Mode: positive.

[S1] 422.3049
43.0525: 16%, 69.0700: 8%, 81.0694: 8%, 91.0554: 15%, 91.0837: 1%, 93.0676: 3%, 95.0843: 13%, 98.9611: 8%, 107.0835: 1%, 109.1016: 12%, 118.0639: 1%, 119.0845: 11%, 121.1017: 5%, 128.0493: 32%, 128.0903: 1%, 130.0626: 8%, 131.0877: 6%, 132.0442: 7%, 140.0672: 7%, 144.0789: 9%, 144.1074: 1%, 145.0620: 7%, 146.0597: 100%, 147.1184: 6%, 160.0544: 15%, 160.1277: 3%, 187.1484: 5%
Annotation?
Ion formula C28H40NO2+; adduct and structure open. Estimated probability 0.90. RT = 833 s.
Peaks:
  187.1484 C14H19+
  146.0597 C9H8NO+
  132.0442 C8H6NO+
  128.0493 C9H6N+
  121.1017 C9H13+
  119.0845 C9H11+
  109.1016 C8H13+
  95.0843 C7H11+
  81.0694 C6H9+
  69.0700 C5H9+

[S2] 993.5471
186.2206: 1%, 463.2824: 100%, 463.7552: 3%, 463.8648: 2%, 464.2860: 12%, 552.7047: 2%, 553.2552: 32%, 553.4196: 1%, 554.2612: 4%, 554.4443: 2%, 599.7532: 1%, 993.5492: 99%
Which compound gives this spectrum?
Unknown. RT = 838 s

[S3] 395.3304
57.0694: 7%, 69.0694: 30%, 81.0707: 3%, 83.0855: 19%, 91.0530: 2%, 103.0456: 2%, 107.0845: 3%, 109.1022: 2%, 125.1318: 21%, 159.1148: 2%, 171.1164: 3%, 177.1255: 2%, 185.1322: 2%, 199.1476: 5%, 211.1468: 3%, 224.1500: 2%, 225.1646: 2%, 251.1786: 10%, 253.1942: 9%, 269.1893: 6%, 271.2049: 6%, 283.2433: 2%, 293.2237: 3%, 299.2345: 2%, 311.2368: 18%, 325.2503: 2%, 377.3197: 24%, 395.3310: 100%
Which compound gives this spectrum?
Ion formula C28H43O+; adduct and structure open. Class: Steroids and steroid derivatives. Estimated probability 1.00. RT = 840 s.
Peaks:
  395.3310 C28H43O+ (precursor)
  377.3197 C28H41+ (H2O lost)
  311.2368 C22H31O+ (C6H12 lost)
  271.2049 C19H27O+ (C9H16 lost)
  269.1893 C19H25O+ (C9H18 lost)
  253.1942 C19H25+ (C9H18O lost)
  251.1786 C19H23+ (C9H20O lost)
  211.1468 C16H19+ (C12H24O lost)
  199.1476 C15H19+ (C13H24O lost)
  185.1322 C14H17+
  171.1164 C13H15+
  125.1318 C9H17+
  107.0845 C8H11+
  91.0530 C7H7+
  83.0855 C6H11+
  69.0694 C5H9+
  57.0694 C4H9+

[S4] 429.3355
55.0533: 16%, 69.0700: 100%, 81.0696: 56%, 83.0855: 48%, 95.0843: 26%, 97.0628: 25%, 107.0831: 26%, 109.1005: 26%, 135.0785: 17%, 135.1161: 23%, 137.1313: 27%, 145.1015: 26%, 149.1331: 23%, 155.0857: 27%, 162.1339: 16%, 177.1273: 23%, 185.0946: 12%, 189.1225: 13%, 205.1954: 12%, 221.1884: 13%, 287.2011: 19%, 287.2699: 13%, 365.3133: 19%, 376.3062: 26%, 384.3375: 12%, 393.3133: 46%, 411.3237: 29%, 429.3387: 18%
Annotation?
Ion formula C28H45O3+; adduct and structure open. Estimated probability 1.00. RT = 841 s.
Peaks:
  429.3387 C28H45O3+ (precursor)
  411.3237 C28H43O2+ (H2O lost)
  393.3133 C28H41O+ (2 H2O lost)
  384.3375 C27H44O+•
  205.1954 C15H25+
  185.0946 C13H13O+
  177.1273 C12H17O+
  155.0857 C12H11+
  149.1331 C11H17+
  145.1015 C11H13+
  137.1313 C10H17+
  135.1161 C10H15+
  109.1005 C8H13+
  95.0843 C7H11+
  83.0855 C6H11+
  81.0696 C6H9+
  69.0700 C5H9+
  55.0533 C4H7+

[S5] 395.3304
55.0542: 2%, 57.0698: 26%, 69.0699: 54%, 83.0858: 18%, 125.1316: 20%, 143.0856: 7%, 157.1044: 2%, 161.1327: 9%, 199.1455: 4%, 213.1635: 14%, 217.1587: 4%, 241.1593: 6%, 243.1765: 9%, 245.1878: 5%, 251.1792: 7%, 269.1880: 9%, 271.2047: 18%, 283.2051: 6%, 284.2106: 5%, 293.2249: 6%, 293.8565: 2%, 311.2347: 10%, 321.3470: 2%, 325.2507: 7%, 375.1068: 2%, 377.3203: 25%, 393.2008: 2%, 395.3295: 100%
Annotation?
Ion formula C28H43O+; adduct and structure open. Class: Steroids and steroid derivatives. Estimated probability 1.00. RT = 842 s.
Peaks:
  395.3295 C28H43O+ (precursor)
  377.3203 C28H41+ (H2O lost)
  325.2507 C23H33O+ (C5H10 lost)
  293.2249 C22H29+ (C6H14O lost)
  283.2051 C20H27O+ (C8H16 lost)
  271.2047 C19H27O+ (C9H16 lost)
  251.1792 C19H23+ (C9H20O lost)
  217.1587 C15H21O+ (C13H22 lost)
  213.1635 C16H21+ (C12H22O lost)
  161.1327 C12H17+
  143.0856 C11H11+
  125.1316 C9H17+
  83.0858 C6H11+
  69.0699 C5H9+
  57.0698 C4H9+
  55.0542 C4H7+

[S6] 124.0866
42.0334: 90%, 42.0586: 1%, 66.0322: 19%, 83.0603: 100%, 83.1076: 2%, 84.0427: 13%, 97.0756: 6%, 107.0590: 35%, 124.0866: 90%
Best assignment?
Ion formula C6H10N3+; adduct and structure open. Estimated probability 1.00. RT = 845 s.
Peaks:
  124.0866 C6H10N3+ (precursor)
  97.0756 C5H9N2+ (HCN lost)
  83.0603 C4H7N2+ (C2H3N lost)
  42.0334 C2H4N+ (C4H6N2 lost)

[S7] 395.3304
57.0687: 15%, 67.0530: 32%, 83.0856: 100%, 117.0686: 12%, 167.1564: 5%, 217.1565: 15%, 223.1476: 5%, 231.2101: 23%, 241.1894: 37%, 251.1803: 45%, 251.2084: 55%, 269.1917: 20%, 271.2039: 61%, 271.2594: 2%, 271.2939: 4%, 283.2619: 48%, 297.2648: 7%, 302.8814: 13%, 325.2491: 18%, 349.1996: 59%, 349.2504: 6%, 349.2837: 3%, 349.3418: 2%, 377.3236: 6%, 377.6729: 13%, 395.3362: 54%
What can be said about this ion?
Unassigned. RT = 845 s

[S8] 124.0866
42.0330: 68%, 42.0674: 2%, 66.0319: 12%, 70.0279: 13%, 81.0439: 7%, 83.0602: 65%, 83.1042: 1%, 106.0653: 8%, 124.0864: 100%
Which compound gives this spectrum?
Ion formula C6H10N3+; adduct and structure open. Estimated probability 0.98. RT = 847 s.
Peaks:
  124.0864 C6H10N3+ (precursor)
  83.0602 C4H7N2+ (C2H3N lost)
  81.0439 C4H5N2+ (C2H5N lost)
  42.0330 C2H4N+ (C4H6N2 lost)

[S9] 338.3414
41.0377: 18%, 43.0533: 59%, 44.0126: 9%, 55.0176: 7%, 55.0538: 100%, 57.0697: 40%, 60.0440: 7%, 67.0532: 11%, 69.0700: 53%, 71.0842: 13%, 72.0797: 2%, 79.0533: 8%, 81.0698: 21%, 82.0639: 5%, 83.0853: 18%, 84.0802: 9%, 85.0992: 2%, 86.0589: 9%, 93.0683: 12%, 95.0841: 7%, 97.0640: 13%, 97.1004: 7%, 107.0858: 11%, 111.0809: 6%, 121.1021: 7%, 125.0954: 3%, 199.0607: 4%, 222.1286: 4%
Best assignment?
Ion formula C22H44NO+; adduct and structure open. Class: Fatty Acyls. Estimated probability 1.00. RT = 848 s.
Peaks:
  111.0809 C7H11O+
  107.0858 C8H11+
  97.1004 C7H13+
  97.0640 C6H9O+
  86.0589 C4H8NO+
  84.0802 C5H10N+
  83.0853 C6H11+
  81.0698 C6H9+
  79.0533 C6H7+
  69.0700 C5H9+
  67.0532 C5H7+
  60.0440 C2H6NO+
  57.0697 C4H9+
  55.0538 C4H7+
  55.0176 C3H3O+
  44.0126 CH2NO+
  43.0533 C3H7+
  41.0377 C3H5+

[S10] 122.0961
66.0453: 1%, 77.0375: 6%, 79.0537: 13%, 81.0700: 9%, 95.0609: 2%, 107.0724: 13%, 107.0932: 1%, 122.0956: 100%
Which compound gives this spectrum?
Ion formula C8H12N+; adduct and structure open. Estimated probability 1.00. RT = 848 s.
Peaks:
  122.0956 C8H12N+ (precursor)
  107.0724 C7H9N+•
  81.0700 C6H9+ (C2H3N lost)
  79.0537 C6H7+ (C2H5N lost)
  77.0375 C6H5+ (C2H7N lost)

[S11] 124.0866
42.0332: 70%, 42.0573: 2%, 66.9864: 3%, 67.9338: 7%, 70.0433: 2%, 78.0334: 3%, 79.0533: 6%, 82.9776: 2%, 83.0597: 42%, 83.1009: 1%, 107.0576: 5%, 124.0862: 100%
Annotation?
Ion formula C6H10N3+; adduct and structure open. Estimated probability 1.00. RT = 849 s.
Peaks:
  124.0862 C6H10N3+ (precursor)
  83.0597 C4H7N2+ (C2H3N lost)
  78.0334 C5H4N+ (CH6N2 lost)
  42.0332 C2H4N+ (C4H6N2 lost)

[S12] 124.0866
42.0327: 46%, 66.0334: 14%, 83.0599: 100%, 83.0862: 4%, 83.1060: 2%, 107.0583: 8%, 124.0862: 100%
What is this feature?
Ion formula C6H10N3+; adduct and structure open. Estimated probability 1.00. RT = 851 s.
Peaks:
  124.0862 C6H10N3+ (precursor)
  83.0599 C4H7N2+ (C2H3N lost)
  66.0334 C4H4N+ (C2H6N2 lost)

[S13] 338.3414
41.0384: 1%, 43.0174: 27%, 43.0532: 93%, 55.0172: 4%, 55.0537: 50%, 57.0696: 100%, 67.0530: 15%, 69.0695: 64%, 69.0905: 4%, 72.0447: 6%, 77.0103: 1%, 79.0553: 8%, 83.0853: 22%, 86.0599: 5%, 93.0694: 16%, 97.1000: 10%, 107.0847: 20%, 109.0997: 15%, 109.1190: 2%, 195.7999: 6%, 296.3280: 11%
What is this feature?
Ion formula C22H44NO+; adduct and structure open. Class: Fatty Acyls. Estimated probability 1.00. RT = 852 s.
Peaks:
  107.0847 C8H11+
  97.1000 C7H13+
  93.0694 C7H9+
  86.0599 C4H8NO+
  83.0853 C6H11+
  72.0447 C3H6NO+
  69.0695 C5H9+
  57.0696 C4H9+
  55.0537 C4H7+
  55.0172 C3H3O+
  43.0532 C3H7+
  43.0174 C2H3O+

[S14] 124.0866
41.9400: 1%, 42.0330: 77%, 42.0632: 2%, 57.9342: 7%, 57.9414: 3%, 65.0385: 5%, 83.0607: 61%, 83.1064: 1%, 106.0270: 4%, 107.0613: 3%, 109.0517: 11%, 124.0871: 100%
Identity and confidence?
Ion formula C6H10N3+; adduct and structure open. Estimated probability 0.98. RT = 852 s.
Peaks:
  124.0871 C6H10N3+ (precursor)
  83.0607 C4H7N2+ (C2H3N lost)
  65.0385 C5H5+ (CH5N3 lost)
  42.0330 C2H4N+ (C4H6N2 lost)

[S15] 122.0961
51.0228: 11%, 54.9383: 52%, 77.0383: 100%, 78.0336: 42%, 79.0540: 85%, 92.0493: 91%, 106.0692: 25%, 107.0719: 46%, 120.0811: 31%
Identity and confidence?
C8H12N+; most likely C8H11N as [M+H]+. No structure assigned. Class: Pyridines and derivatives. Estimated probability 0.95. RT = 855 s.
Peaks:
  107.0719 C7H9N+•
  92.0493 C6H6N+ (C2H6 lost)
  79.0540 C6H7+ (C2H5N lost)
  78.0336 C5H4N+ (C3H8 lost)
  77.0383 C6H5+ (C2H7N lost)
  51.0228 C4H3+ (C4H9N lost)
Structure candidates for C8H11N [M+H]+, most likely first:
  2,4,6-Trimethylpyridine, Cc1cc(C)nc(C)c1 (16%)
  2,3,5-Trimethylpyridine, Cc1cnc(C)c(C)c1 (9%)
  2,3,6-trimethylpyridine, Cc1ccc(C)c(C)n1 (9%)
  2,4,5-trimethylpyridine, Cc1cc(C)c(C)cn1 (3%)
  something else (63%)

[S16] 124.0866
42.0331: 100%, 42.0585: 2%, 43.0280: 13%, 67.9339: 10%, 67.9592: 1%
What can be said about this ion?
C6H10N3+; most likely C6H9N3 as [M+H]+. No structure assigned. Estimated probability 0.96. RT = 860 s.
Peaks:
  42.0331 C2H4N+ (C4H6N2 lost)
Structure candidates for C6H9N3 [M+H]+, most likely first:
  2,4,6-trimethyl-1,3,5-triazine, Cc1nc(C)nc(C)n1 (18%)
  2-amino-4,6-dimethylpyrimidine, Cc1cc(C)nc(N)n1 (5%)
  Cyanomethine, Cc1cc(N)nc(C)n1 (4%)
  something else (73%)

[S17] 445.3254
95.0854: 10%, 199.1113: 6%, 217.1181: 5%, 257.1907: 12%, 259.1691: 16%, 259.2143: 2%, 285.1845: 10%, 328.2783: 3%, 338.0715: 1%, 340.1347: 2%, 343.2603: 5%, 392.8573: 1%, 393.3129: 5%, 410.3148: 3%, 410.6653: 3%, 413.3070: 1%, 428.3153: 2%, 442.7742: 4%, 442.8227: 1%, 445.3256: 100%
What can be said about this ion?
Unknown. RT = 863 s

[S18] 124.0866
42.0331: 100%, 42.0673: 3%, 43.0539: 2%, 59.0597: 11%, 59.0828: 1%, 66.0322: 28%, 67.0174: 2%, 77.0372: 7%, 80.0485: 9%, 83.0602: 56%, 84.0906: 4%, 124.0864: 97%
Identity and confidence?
Ion formula C6H10N3+; adduct and structure open. Estimated probability 1.00. RT = 863 s.
Peaks:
  124.0864 C6H10N3+ (precursor)
  83.0602 C4H7N2+ (C2H3N lost)
  80.0485 C5H6N+ (CH4N2 lost)
  59.0597 C2H7N2+ (C4H3N lost)
  42.0331 C2H4N+ (C4H6N2 lost)

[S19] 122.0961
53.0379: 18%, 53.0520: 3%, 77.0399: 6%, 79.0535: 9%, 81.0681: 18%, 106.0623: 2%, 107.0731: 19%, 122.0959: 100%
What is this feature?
Ion formula C8H12N+; adduct and structure open. Class: Pyridines and derivatives. Estimated probability 1.00. RT = 865 s.
Peaks:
  122.0959 C8H12N+ (precursor)
  107.0731 C7H9N+•
  79.0535 C6H7+ (C2H5N lost)
  53.0379 C4H5+ (C4H7N lost)

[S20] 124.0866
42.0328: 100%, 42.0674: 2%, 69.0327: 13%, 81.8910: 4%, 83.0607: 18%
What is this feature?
C6H9N3, seen as [M+H]+; assigned to 3,3'-Iminobispropanenitrile, N#CCCNCCC#N. Class: Organonitrogen compounds. Estimated probability 0.90. RT = 866 s.
Peaks:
  83.0607 C4H7N2+ (C2H3N lost)
  42.0328 C2H4N+ (C4H6N2 lost)
Structure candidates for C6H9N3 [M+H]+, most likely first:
  3,3'-Iminobispropanenitrile, N#CCCNCCC#N (90%)
  something else (10%)

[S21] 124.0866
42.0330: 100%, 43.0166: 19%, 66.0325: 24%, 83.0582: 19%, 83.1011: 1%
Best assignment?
C6H10N3+; most likely C6H9N3 as [M+H]+. No structure assigned. Estimated probability 0.97. RT = 867 s.
Peaks:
  42.0330 C2H4N+ (C4H6N2 lost)
Structure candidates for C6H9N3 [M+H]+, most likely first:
  3,3'-Iminobispropanenitrile, N#CCCNCCC#N (16%)
  2,4,6-trimethyl-1,3,5-triazine, Cc1nc(C)nc(C)n1 (16%)
  Cyanomethine, Cc1cc(N)nc(C)n1 (7%)
  something else (61%)

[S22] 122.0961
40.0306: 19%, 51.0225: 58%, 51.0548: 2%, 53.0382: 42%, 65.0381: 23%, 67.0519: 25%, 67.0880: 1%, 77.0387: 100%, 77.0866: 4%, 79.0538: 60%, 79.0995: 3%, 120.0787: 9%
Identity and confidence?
Ion formula C8H12N+; adduct and structure open. Class: Pyridines and derivatives. Estimated probability 1.00. RT = 870 s.
Peaks:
  79.0538 C6H7+ (C2H5N lost)
  77.0387 C6H5+ (C2H7N lost)
  65.0381 C5H5+ (C3H7N lost)
  53.0382 C4H5+ (C4H7N lost)
  51.0225 C4H3+ (C4H9N lost)

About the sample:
Species: Aspergillus section Flavi
Mass spectrometer: Agilent Quadrupole Time-of-Flight LC/MS
Extract: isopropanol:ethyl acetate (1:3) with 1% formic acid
Medium: Czapek yeast agar (CYA)
Material: agar culture plugs
Time: 7 days
Data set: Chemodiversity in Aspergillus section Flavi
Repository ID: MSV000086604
